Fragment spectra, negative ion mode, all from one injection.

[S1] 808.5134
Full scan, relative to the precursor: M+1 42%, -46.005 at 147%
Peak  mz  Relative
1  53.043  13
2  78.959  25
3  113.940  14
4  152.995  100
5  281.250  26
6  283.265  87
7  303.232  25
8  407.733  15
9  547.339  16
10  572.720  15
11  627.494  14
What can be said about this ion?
Ion formula C44H75NO10P-; adduct and structure open. It comes off at 15.5 min. Collision energy 30.
Peak assignments: 547.339: C28H52O8P-; 283.265: C18H35O2-; 152.995: C3H6O5P-; 78.959: O3P-

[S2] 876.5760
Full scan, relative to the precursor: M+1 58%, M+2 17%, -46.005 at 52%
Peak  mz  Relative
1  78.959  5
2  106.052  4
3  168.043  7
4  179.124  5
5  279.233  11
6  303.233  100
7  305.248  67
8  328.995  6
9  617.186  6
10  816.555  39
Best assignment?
Lipid: PC 20:3_20:4 (C48H82NO8P, [M+HCOO]-). It comes off at 15.5 min. Collision energy 30.
Peak assignments: 816.555: C47H79NO8P-; 305.248: C20H33O2-; 303.233: C20H31O2-; 279.233: C18H31O2-; 168.043: C4H11NO4P-; 106.052: C3H8NO3-; 78.959: O3P-

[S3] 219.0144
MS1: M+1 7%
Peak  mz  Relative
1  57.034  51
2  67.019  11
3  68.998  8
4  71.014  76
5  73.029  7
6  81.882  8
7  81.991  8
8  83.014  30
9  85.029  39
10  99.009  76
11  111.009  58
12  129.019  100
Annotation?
Ion formula C7H7O8-; adduct and structure open. It comes off at 15.6 min. Collision energy 30.
Peak assignments: 129.019: C5H5O4-; 111.009: C5H3O3-; 99.009: C4H3O3-; 85.029: C4H5O2-; 83.014: C4H3O2-; 73.029: C3H5O2-; 71.014: C3H3O2-; 68.998: C3HO2-; 67.019: C4H3O-; 57.034: C3H5O-

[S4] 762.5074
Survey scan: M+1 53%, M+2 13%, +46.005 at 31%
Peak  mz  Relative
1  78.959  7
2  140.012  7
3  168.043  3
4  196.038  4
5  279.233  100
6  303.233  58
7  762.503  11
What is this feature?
phosphatidylethanolamine; PE 18:2_20:4; C43H74NO8P; [M-H]-. It comes off at 15.6 min. Collision energy 30.
Peak assignments: 762.503: C43H73NO8P- (precursor); 303.233: C20H31O2-; 279.233: C18H31O2-; 140.012: C2H7NO4P-; 78.959: O3P-

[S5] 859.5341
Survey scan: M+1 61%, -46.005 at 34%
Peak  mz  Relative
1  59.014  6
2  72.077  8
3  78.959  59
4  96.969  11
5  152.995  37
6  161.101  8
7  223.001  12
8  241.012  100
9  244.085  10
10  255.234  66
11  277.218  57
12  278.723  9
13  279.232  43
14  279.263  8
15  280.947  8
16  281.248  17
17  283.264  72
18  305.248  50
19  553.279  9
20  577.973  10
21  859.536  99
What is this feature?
[M-H]- of PI 36:3, C45H81O13P (rule-based lipid annotation). It comes off at 15.6 min. Collision energy 30.
Peak assignments: 859.536: C45H80O13P- (precursor); 553.279: C25H46O11P-; 305.248: C20H33O2-; 283.264: C18H35O2-; 281.248: C18H33O2-; 255.234: C16H31O2-; 241.012: C6H10O8P-; 223.001: C6H8O7P-; 152.995: C3H6O5P-; 96.969: H2O4P-; 78.959: O3P-; 59.014: C2H3O2-

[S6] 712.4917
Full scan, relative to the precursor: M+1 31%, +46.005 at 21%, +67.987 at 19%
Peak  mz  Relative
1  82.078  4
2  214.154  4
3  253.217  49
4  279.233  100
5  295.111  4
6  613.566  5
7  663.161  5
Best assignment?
Ion C39H71NO8P-, likely [M-H]- of C39H72NO8P; structure open. Class: Glycerophospholipids. It comes off at 15.6 min. Collision energy 30.
Peak assignments: 295.111: C15H20O4P-; 279.233: C18H31O2-; 253.217: C16H29O2-

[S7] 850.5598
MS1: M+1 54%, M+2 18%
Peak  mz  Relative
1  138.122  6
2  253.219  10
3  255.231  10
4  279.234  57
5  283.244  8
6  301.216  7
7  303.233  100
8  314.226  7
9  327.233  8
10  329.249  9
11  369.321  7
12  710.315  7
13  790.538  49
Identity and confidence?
Head-group and chain ions give phosphatidylcholine: PC 18:2_20:4, C46H80NO8P, [M+HCOO]-. It comes off at 15.6 min. Collision energy 30.
Peak assignments: 790.538: C45H77NO8P-; 329.249: C22H33O2-; 327.233: C22H31O2-; 303.233: C20H31O2-; 283.244: C21H31-

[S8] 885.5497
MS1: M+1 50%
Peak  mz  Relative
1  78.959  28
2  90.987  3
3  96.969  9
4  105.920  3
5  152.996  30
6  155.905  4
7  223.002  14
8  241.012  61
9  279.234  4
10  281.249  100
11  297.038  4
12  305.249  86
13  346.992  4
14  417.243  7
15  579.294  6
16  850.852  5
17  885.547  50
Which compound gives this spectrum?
Head-group and chain ions give phosphatidylinositol: PI 18:1_20:3, C47H83O13P, [M-H]-. It comes off at 15.7 min. Collision energy 30.
Peak assignments: 885.547: C47H82O13P- (precursor); 579.294: C27H48O11P-; 417.243: C28H33O3-; 305.249: C20H33O2-; 297.038: C9H14O9P-; 281.249: C18H33O2-; 279.234: C18H31O2-; 241.012: C6H10O8P-; 223.002: C6H8O7P-; 152.996: C3H6O5P-; 96.969: H2O4P-; 78.959: O3P-

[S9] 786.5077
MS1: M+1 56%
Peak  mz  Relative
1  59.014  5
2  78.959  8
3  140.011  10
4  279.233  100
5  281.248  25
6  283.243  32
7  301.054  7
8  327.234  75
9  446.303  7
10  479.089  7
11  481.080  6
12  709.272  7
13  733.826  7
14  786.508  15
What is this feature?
Level 3: PE 18:2_22:6 | C45H74NO8P | [M-H]-. It comes off at 15.7 min. Collision energy 30.
Peak assignments: 786.508: C45H73NO8P- (precursor); 446.303: C23H45NO5P-; 327.234: C22H31O2-; 283.243: C21H31-; 281.248: C18H33O2-; 279.233: C18H31O2-; 140.011: C2H7NO4P-; 78.959: O3P-; 59.014: C2H3O2-

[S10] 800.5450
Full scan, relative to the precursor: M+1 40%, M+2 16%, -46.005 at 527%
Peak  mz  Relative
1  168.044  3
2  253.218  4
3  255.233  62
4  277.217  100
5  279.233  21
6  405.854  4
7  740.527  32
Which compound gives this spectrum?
Lipid: PC 16:0_18:3 (C42H78NO8P, [M+HCOO]-). Double-bond positions are not determined. It comes off at 15.7 min. Collision energy 30.
Peak assignments: 279.233: C18H31O2-; 277.217: C18H29O2-; 255.233: C16H31O2-; 253.218: C16H29O2-

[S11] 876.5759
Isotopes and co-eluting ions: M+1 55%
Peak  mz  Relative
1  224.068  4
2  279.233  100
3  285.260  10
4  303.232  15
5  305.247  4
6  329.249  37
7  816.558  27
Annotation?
Lipid: PC 18:2_22:5 (C48H82NO8P, [M+HCOO]-). It comes off at 15.7 min. Collision energy 30.
Peak assignments: 329.249: C22H33O2-; 303.232: C20H31O2-; 279.233: C18H31O2-; 224.068: C7H15NO5P-

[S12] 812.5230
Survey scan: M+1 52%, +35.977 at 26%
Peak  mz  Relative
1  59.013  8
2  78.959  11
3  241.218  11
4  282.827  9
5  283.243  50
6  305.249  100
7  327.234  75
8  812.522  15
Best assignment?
Ion C47H75NO8P-, likely [M-H]- of C47H76NO8P; structure open. It comes off at 15.7 min. Collision energy 30.
Peak assignments: 812.522: C47H75NO8P- (precursor); 327.234: C22H31O2-; 305.249: C20H33O2-; 283.243: C21H31-; 241.218: C15H29O2-; 78.959: O3P-; 59.013: C2H3O2-

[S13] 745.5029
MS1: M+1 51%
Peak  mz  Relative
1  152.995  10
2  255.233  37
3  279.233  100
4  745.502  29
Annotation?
[M-H]- of PG 16:0_18:2, C40H75O10P (rule-based lipid annotation). It comes off at 15.7 min. Collision energy 30.
Peak assignments: 745.502: C40H74O10P- (precursor); 279.233: C18H31O2-; 255.233: C16H31O2-; 152.995: C3H6O5P-

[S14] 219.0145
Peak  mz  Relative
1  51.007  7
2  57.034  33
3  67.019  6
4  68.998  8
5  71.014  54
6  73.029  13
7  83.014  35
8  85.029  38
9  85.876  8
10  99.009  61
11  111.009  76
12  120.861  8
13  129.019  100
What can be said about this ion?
Ion formula C7H7O8-; adduct and structure open. It comes off at 15.7 min. Collision energy 30.
Peak assignments: 129.019: C5H5O4-; 111.009: C5H3O3-; 99.009: C4H3O3-; 85.029: C4H5O2-; 83.014: C4H3O2-; 73.029: C3H5O2-; 71.014: C3H3O2-; 68.998: C3HO2-; 67.019: C4H3O-; 57.034: C3H5O-

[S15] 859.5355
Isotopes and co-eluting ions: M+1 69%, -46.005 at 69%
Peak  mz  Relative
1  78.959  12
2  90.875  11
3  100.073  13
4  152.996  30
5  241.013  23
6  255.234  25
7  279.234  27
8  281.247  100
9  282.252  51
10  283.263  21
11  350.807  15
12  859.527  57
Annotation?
Level 3: PI 18:1_18:2 | C45H81O13P | [M-H]-. It comes off at 15.8 min. Collision energy 30.
Peak assignments: 859.527: C45H80O13P- (precursor); 279.234: C18H31O2-; 255.234: C16H31O2-; 152.996: C3H6O5P-; 78.959: O3P-

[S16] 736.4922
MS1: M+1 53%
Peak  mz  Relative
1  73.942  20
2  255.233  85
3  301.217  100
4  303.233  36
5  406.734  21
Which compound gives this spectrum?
Ion C41H71NO8P-, likely [M-H]- of C41H72NO8P; structure open. It comes off at 15.8 min. Collision energy 30.
Peak assignments: 303.233: C20H31O2-; 301.217: C20H29O2-; 255.233: C16H31O2-

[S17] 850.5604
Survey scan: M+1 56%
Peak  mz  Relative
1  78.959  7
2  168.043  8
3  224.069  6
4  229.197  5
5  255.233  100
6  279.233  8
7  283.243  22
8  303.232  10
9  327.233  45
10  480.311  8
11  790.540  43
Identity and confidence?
[M+HCOO]- of PC 16:0_22:6, C46H80NO8P (rule-based lipid annotation). It comes off at 15.8 min. Collision energy 30.
Peak assignments: 790.540: C45H77NO8P-; 480.311: C30H42NO4-; 327.233: C22H31O2-; 283.243: C21H31-; 279.233: C18H31O2-; 255.233: C16H31O2-; 229.197: C17H25-; 224.069: C7H15NO5P-; 168.043: C4H11NO4P-; 78.959: O3P-

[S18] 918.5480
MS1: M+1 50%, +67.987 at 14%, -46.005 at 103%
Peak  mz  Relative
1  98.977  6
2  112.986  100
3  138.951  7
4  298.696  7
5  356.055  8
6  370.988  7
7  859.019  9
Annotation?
Ion formula C48H82NNaO12P-; adduct and structure open. Another ion of the same compound would help confirm this. It comes off at 15.8 min. Collision energy 30.
Peak assignments: 112.986: C2H2NaO4-

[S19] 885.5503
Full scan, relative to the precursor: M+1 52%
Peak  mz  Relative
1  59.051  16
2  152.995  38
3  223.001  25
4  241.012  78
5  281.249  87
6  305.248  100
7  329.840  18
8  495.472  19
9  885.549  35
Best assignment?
Fragments are those of a phosphatidylinositol. Mass fits PI 18:1_20:3, C47H83O13P, as [M-H]-. It comes off at 15.8 min. Collision energy 30.
Peak assignments: 885.549: C47H82O13P- (precursor); 305.248: C20H33O2-; 281.249: C18H33O2-; 241.012: C6H10O8P-; 223.001: C6H8O7P-; 152.995: C3H6O5P-; 59.051: C3H7O-

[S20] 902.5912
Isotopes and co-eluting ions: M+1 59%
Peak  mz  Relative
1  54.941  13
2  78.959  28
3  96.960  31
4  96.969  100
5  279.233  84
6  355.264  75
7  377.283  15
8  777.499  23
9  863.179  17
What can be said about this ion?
Lipid PC 42:8 (C50H84NO8P, [M+HCOO]-); chains and positions are not fixed. It comes off at 15.9 min. Collision energy 30.
Peak assignments: 377.283: C20H42O4P-; 355.264: C24H35O2-; 279.233: C18H31O2-; 96.969: H2O4P-; 78.959: O3P-

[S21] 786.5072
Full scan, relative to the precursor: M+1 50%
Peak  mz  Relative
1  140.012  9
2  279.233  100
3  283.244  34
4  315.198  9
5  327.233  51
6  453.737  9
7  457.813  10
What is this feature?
Head-group and chain ions give phosphatidylethanolamine: PE 18:2_22:6, C45H74NO8P, [M-H]-. It comes off at 15.9 min. Collision energy 30.
Peak assignments: 327.233: C22H31O2-; 279.233: C18H31O2-; 140.012: C2H7NO4P-

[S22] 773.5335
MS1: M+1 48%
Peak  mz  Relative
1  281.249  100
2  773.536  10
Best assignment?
Ion C42H78O10P-, likely [M-H]- of C42H79O10P; structure open. It comes off at 15.9 min. Collision energy 30.
Peak assignments: 773.536: C42H78O10P- (precursor); 281.249: C18H33O2-

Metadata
MS platform: Thermo Q Exactive Orbitrap
Method: negative mode
Run type: pooled QC
Run details: treatment: High Fat Diet; genotype: CHCHD10 S55L Het; material: Heart
Title: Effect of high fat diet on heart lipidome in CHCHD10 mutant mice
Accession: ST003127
